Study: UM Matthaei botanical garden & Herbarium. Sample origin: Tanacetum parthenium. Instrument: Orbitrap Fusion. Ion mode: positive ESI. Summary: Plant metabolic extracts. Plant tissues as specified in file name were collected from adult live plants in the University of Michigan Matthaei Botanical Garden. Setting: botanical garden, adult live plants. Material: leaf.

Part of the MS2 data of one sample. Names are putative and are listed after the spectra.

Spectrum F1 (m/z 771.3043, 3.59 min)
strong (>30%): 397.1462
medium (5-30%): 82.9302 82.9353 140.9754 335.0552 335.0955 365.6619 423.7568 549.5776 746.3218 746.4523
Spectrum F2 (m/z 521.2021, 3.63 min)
strong (>30%): 137.0597 [C8H9O2+] 279.1011 [C18H15O3+] 297.1122 [C18H17O4+] 299.1276 [C18H19O4+] 311.1275 [C19H19O4+] 341.1380 [C20H21O5+ (loss of C6H12O6)]
medium (5-30%): 149.0598 [C9H9O2+] 161.0596 [C10H9O2+] 163.0754 [C10H11O2+] 175.0751 [C11H11O2+] 187.0755 [C12H11O2+] 247.0751 [C17H11O2+] 251.1064 [C17H15O2+] 265.0853 [C17H13O3+] 291.1014 309.1123 [C19H17O4+] 310.1192 [C19H18O4+•] 311.1636 [C20H23O3+] 323.1276 [C20H19O4+ (loss of C6H14O7)] 329.1373 [C19H21O5+ (loss of C7H12O6)] 335.0129 335.0479 335.1022 359.1491 [C20H23O6+ (loss of C6H10O5)]
weak (<5%): 162.0676 267.0990 423.6737
Spectrum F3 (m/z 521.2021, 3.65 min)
strong (>30%): 137.0596 [C8H9O2+] 279.1014 [C18H15O3+] 297.1119 [C18H17O4+] 299.1275 [C18H19O4+] 311.1275 [C19H19O4+] 341.1381 [C20H21O5+ (loss of C6H12O6)]
medium (5-30%): 161.0594 [C10H9O2+] 163.0753 [C10H11O2+] 175.0751 [C11H11O2+] 247.0755 [C17H11O2+] 251.1063 [C17H15O2+] 265.0859 [C17H13O3+] 291.1018 309.1121 [C19H17O4+] 310.1204 [C19H18O4+•] 323.1270 [C20H19O4+ (loss of C6H14O7)] 329.1380 [C19H21O5+ (loss of C7H12O6)] 335.0479 335.0885 359.1489 [C20H23O6+ (loss of C6H10O5)]
weak (<5%): 162.0684
Spectrum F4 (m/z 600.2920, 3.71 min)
strong (>30%): 204.1021 [C12H14NO2+] 600.2908 [C31H42N3O9+ precursor]
medium (5-30%): 147.0439 [C9H7O2+] 292.2020 [C16H26N3O2+] 335.0937 366.1556 [C18H24NO7+] 438.2376 [C25H32N3O4+ (loss of C6H10O5)] 454.2505 [C29H32N3O2+ (loss of C2H10O7)]
weak (<5%): 71.0175 82.9183 109.8457 215.1475 218.1176 [C13H16NO2+] 335.0529 [C14H11N2O8+] 423.6895
Spectrum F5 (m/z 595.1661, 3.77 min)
strong (>30%): 325.0699 [C18H13O6+] 337.0707 [C19H13O6+] 355.0809 [C19H15O7+] 379.0805 403.0802 409.0910 421.0908 427.1010 [C22H19O9+ (loss of C5H12O6)] 439.1016 457.1130 [C23H21O10+ (loss of C4H10O5)] 481.1133 [C25H21O10+ (loss of C2H10O5)]
medium (5-30%): 283.0602 295.0598 [C17H11O5+] 307.0590 [C18H11O5+] 313.0701 [C17H13O6+] 335.0678 335.1067 349.0708 361.0700 365.0979 367.0809 [C20H15O7+] 385.0670 391.0797 445.0925 [C25H17O8+ (loss of C2H14O7)] 463.1022 [C25H19O9+ (loss of C2H12O6)] 475.1227 487.1071 [C20H23O14+ (loss of C7H8O)] 493.1109 [C26H21O10+ (loss of CH10O5)] 499.1247 [C25H23O11+ (loss of C2H8O4)] 505.1131 [C27H21O10+ (loss of H10O5)] 511.1230 [C26H23O11+ (loss of CH8O4)] 523.1240 [C27H23O11+ (loss of H8O4)] 529.1329 541.1345 [C27H25O12+ (loss of 3 H2O)] 559.1448 [C27H27O13+ (loss of 2 H2O)] 577.1587
Spectrum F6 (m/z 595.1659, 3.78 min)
strong (>30%): 325.0703 [C18H13O6+] 337.0699 [C19H13O6+] 355.0814 [C19H15O7+] 379.0810 391.0802 409.0910 421.0915 427.1018 [C22H19O9+ (loss of C5H12O6)] 439.1021 457.1126 [C23H21O10+ (loss of C4H10O5)] 481.1124 [C25H21O10+ (loss of C2H10O5)]
medium (5-30%): 295.0587 307.0594 [C18H11O5+] 313.0697 [C17H13O6+] 349.0693 361.0695 367.0800 [C20H15O7+] 403.0806 445.0921 [C25H17O8+ (loss of C2H14O7)] 463.1034 [C25H19O9+ (loss of C2H12O6)] 475.1227 487.1016 493.1115 [C26H21O10+ (loss of CH10O5)] 499.1223 [C25H23O11+ (loss of C2H8O4)] 505.1133 [C27H21O10+ (loss of H10O5)] 511.1242 [C26H23O11+ (loss of CH8O4)] 523.1226 [C27H23O11+ (loss of H8O4)] 529.1341 541.1330 [C27H25O12+ (loss of 3 H2O)] 559.1463 [C27H27O13+ (loss of 2 H2O)] 577.1547
weak (<5%): 433.0959 [C17H21O13+ (loss of C10H10O2)]
Spectrum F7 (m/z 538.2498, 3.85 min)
strong (>30%): 209.1172 [C12H17O3+] 227.1277 [C12H19O4+]
medium (5-30%): 85.0652 [C5H9O+] 97.0287 [C5H5O2+] 115.0391 [C5H7O3+] 133.0498 [C5H9O4+] 167.1070 [C10H15O2+] 191.1067 [C12H15O2+]
weak (<5%): 87.0443 [C4H7O2+] 131.0858 [C10H11+] 149.0965 [C10H13O+]
Spectrum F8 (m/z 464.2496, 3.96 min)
strong (>30%): 85.0653 [C5H9O+] 161.1322 [C12H17+] 163.1119 [C11H15O+] 203.1428 [C14H19O+] 209.1169 [C12H17O3+] 221.1531 [C14H21O2+] 231.1371 [C15H19O2+] 249.1483 [C15H21O3+] 267.1592 [C15H23O4+ (loss of C6H15NO6)]
medium (5-30%): 97.0653 [C6H9O+] 105.0705 [C8H9+] 121.1017 [C9H13+] 133.1009 [C10H13+] 145.1010 [C11H13+] 147.1174 [C11H15+] 157.1007 [C12H13+] 159.1150 167.0706 [C9H11O3+] 173.0962 [C12H13O+] 175.1117 [C12H15O+] 179.1437 [C12H19O+] 185.1318 [C14H17+] 187.1489 [C14H19+] 189.1268 [C13H17O+] 191.1068 [C12H15O2+] 191.1430 [C13H19O+] 207.1378 [C13H19O2+] 208.1532 216.0573 335.0757 423.7293
weak (<5%): 56.0198 85.0286 [C4H5O2+] 87.9670
Spectrum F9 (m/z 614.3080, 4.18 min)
strong (>30%): 161.0597 [C10H9O2+] 204.1016 [C12H14NO2+] 614.3068 [C32H44N3O9+ precursor]
medium (5-30%): 82.9166 147.0441 [C9H7O2+] 232.1338 [C14H18NO2+] 306.2174 [C17H28N3O2+] 334.9836 335.0204 335.0612 366.1559 [C18H24NO7+] 428.7709 452.2546 [C26H34N3O4+ (loss of C6H10O5)] 457.3139
weak (<5%): 68.9790 233.2158 274.0578 [C13H10N2O5+•] 279.7398 512.5295
Spectrum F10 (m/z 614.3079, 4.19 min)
strong (>30%): 204.1020 [C12H14NO2+] 614.3051 [C32H44N3O9+ precursor]
medium (5-30%): 82.9325 147.0441 [C9H7O2+] 159.9645 [C4O7+•] 161.0598 [C10H9O2+] 205.1406 306.2180 [C17H28N3O2+] 335.0009 335.0390 [C15H11O9+] 335.1240 [C16H19N2O6+] 366.1549 [C18H24NO7+] 437.2298 [C22H33N2O7+ (loss of C10H11NO2)] 452.2517 [C23H36N2O7+•] 480.2409
weak (<5%): 94.9701
Spectrum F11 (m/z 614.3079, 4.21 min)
strong (>30%): 204.1021 [C12H14NO2+] 614.3061 [C32H44N3O9+ precursor]
medium (5-30%): 147.0441 [C9H7O2+] 161.0600 [C10H9O2+] 232.1324 [C14H18NO2+] 306.2193 335.0093 335.0491 366.1545 [C18H24NO7+] 452.2529 [C26H34N3O4+ (loss of C6H10O5)]
weak (<5%): 82.9198 549.5654
Spectrum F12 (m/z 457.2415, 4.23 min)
strong (>30%): 277.1773 [C15H26NaO3+ (loss of C6H12O6)] 457.2406 [C21H38NaO9+ precursor]
medium (5-30%): 203.0525 [C6H12NaO6+]
weak (<5%): 207.1355 [C11H20NaO2+] 279.1926 [C15H28NaO3+ (loss of C6H10O6)] 416.1427
Spectrum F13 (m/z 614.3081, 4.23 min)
strong (>30%): 204.1023 [C12H14NO2+] 614.3078 [C32H44N3O9+ precursor]
medium (5-30%): 147.0443 [C9H7O2+] 161.0595 [C10H9O2+] 232.1328 [C14H18NO2+] 306.2177 [C17H28N3O2+] 335.0130 335.0520 [C14H11N2O8+] 366.1569 [C18H24NO7+] 452.2529 [C26H34N3O4+ (loss of C6H10O5)] 523.4005
weak (<5%): 62.9742 227.1064 [C15H15O2+] 277.3287 279.9670 531.8093
Spectrum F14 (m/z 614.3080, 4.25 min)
strong (>30%): 204.1016 [C12H14NO2+] 614.3071 [C32H44N3O9+ precursor]
medium (5-30%): 147.0439 [C9H7O2+] 161.0594 [C10H9O2+] 366.1541 [C18H24NO7+] 452.2547 [C26H34N3O4+ (loss of C6H10O5)]
weak (<5%): 147.9699 189.1295 197.0409 [C4H9N2O7+] 306.2169 [C17H28N3O2+]
Spectrum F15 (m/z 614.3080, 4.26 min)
strong (>30%): 161.0595 [C10H9O2+] 204.1020 [C12H14NO2+] 614.3066 [C32H44N3O9+ precursor]
medium (5-30%): 147.0439 [C9H7O2+] 232.1331 [C14H18NO2+] 306.2173 [C17H28N3O2+] 366.1541 [C18H24NO7+] 452.2520 [C23H36N2O7+•]
weak (<5%): 59.0619 83.0153 98.9653 130.8471 141.1504 144.1845 147.0333 460.1938
Spectrum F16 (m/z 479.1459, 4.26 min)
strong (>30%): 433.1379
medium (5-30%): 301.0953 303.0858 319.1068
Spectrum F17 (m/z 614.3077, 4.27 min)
strong (>30%): 204.1016 [C12H14NO2+] 614.3058 [C32H44N3O9+ precursor]
medium (5-30%): 147.0443 [C9H7O2+] 161.0594 [C10H9O2+] 232.1332 [C14H18NO2+] 270.8909 306.2169 [C17H28N3O2+] 334.9936 335.0368 366.1559 [C18H24NO7+] 452.2538 [C26H34N3O4+ (loss of C6H10O5)] 544.0729 552.7620
weak (<5%): 66.9933 221.9811 241.9062
Spectrum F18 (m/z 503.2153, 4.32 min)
strong (>30%): 457.2099 [C26H30N2NaO4+ (loss of CH2O2)] 475.2218 [C26H32N2NaO5+ (loss of CO)] 503.2130 [C27H32N2NaO6+ precursor]
medium (5-30%): 333.0791 335.0433 335.0952 355.1773 [C22H24N2NaO+ (loss of C5H8O5)]
weak (<5%): 82.9182 141.9792 158.9967 262.1251 [C9H21NNaO6+] 299.0649 [C13H12N2NaO5+] 335.0077 406.1991 [C23H29NNaO4+ (loss of C4H3NO2)] 423.3987 439.2037

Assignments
F1 (771.3043): No confident match or formula.
F2 (521.2021): The ion is C26H33O11+.
Ranked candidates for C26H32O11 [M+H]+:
- Dehydrodiconiferyl alcohol 4-O-beta-D-glucopyranoside, COc1cc(C2Oc3c(OC)cc(C=CCO)cc3C2CO)ccc1OC1OC(CO)C(O)C(O)C1O: 0.11
- none of these: 0.89
F3 (521.2021): The ion is C26H33O11+.
Ranked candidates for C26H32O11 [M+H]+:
- Dehydrodiconiferyl alcohol 4-O-beta-D-glucopyranoside, COc1cc(C2Oc3c(OC)cc(C=CCO)cc3C2CO)ccc1OC1OC(CO)C(O)C(O)C1O: 0.11
- none of these: 0.89
F4 (600.2920): Ion C31H42N3O9+, likely [M+H]+ of C31H41N3O9; structure open. Class: Organooxygen compounds.
Ranked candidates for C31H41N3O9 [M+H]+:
- O=C(C=Cc1ccc(O)cc1)NCCCCNCCCNC(=O)C=Cc1ccc(OC2OC(CO)C(O)C(O)C2O)cc1 (in silico): 0.07
- O=C(C=Cc1ccc(OC2OC(CO)C(O)C(O)C2O)cc1)NCCCCNCCCNC(=O)C=Cc1ccc(O)cc1 (in silico): 0.04
- none of these: 0.89
F5 (595.1661): [M+H]+, C27H30O15, O=c1cc(-c2ccc(O)cc2)oc2c(C3OC(CO)C(O)C(O)C3O)c(O)c(C3OC(CO)C(O)C(O)C3O)c(O)c12, Vicenin 2 [level 2]. Belongs to Phenylpropanoids and polyketides > Flavonoids.
F6 (595.1659): C27H30O15, seen as [M+H]+. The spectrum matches Vicenin 2, O=c1cc(-c2ccc(O)cc2)oc2c(C3OC(CO)C(O)C(O)C3O)c(O)c(C3OC(CO)C(O)C(O)C3O)c(O)c12 (MSI level 2). Compound class: Flavonoids.
F7 (538.2498): Ion C23H40NO13+, likely [M+NH4]+ of C23H36O13; structure open. Class: Fatty Acyls.
Ranked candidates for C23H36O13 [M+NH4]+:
- O=C(O)CC1CCC(=O)C1CC=CCCOC1OC(COC2OCC(O)(CO)C2O)C(O)C(O)C1O (in silico): 0.19
- none of these: 0.81
F8 (464.2496): Ion C21H38NO10+, likely [M+NH4]+ of C21H34O10; structure open.
F9 (614.3080): Ion C32H44N3O9+, likely [M+H]+ of C32H43N3O9; structure open. Class: Organooxygen compounds.
Ranked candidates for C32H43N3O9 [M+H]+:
- COc1ccc(C=CC(=O)NCCCCNCCCNC(=O)C=Cc2ccc(OC3OC(CO)C(O)C(O)C3O)cc2)cc1 (in silico): 0.21
- none of these: 0.79
F10 (614.3079): Ion C32H44N3O9+, likely [M+H]+ of C32H43N3O9; structure open. Class: Organooxygen compounds.
Ranked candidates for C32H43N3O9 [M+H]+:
- COc1ccc(C=CC(=O)NCCCCNCCCNC(=O)C=Cc2ccc(OC3OC(CO)C(O)C(O)C3O)cc2)cc1 (in silico): 0.21
- none of these: 0.79
F11 (614.3079): Ion C32H44N3O9+, likely [M+H]+ of C32H43N3O9; structure open. Class: Organooxygen compounds.
Ranked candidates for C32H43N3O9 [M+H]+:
- COc1ccc(C=CC(=O)NCCCCNCCCNC(=O)C=Cc2ccc(OC3OC(CO)C(O)C(O)C3O)cc2)cc1 (in silico): 0.21
- none of these: 0.79
F12 (457.2415): Ion C21H38NaO9+, likely [M+Na]+ of C21H38O9; structure open. Class: Prenol lipids.
F13 (614.3081): Ion C32H44N3O9+, likely [M+H]+ of C32H43N3O9; structure open. Class: Organooxygen compounds.
Ranked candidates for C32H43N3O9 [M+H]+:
- COc1ccc(C=CC(=O)NCCCCNCCCNC(=O)C=Cc2ccc(OC3OC(CO)C(O)C(O)C3O)cc2)cc1 (in silico): 0.21
- none of these: 0.79
F14 (614.3080): Ion C32H44N3O9+, likely [M+H]+ of C32H43N3O9; structure open. Class: Organooxygen compounds.
Ranked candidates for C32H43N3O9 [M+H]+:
- COc1ccc(C=CC(=O)NCCCCNCCCNC(=O)C=Cc2ccc(OC3OC(CO)C(O)C(O)C3O)cc2)cc1 (in silico): 0.21
- none of these: 0.79
F15 (614.3080): Ion C32H44N3O9+, likely [M+H]+ of C32H43N3O9; structure open. Class: Organooxygen compounds.
Ranked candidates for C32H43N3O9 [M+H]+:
- COc1ccc(C=CC(=O)NCCCCNCCCNC(=O)C=Cc2ccc(OC3OC(CO)C(O)C(O)C3O)cc2)cc1 (in silico): 0.21
- none of these: 0.79
F16 (479.1459): Unknown.
F17 (614.3077): Ion C32H44N3O9+, likely [M+H]+ of C32H43N3O9; structure open. Class: Organooxygen compounds.
Ranked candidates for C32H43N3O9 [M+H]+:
- COc1ccc(C=CC(=O)NCCCCNCCCNC(=O)C=Cc2ccc(OC3OC(CO)C(O)C(O)C3O)cc2)cc1 (in silico): 0.21
- none of these: 0.79
F18 (503.2153): The ion is C27H32N2NaO6+. Another ion of the same compound would help confirm this.
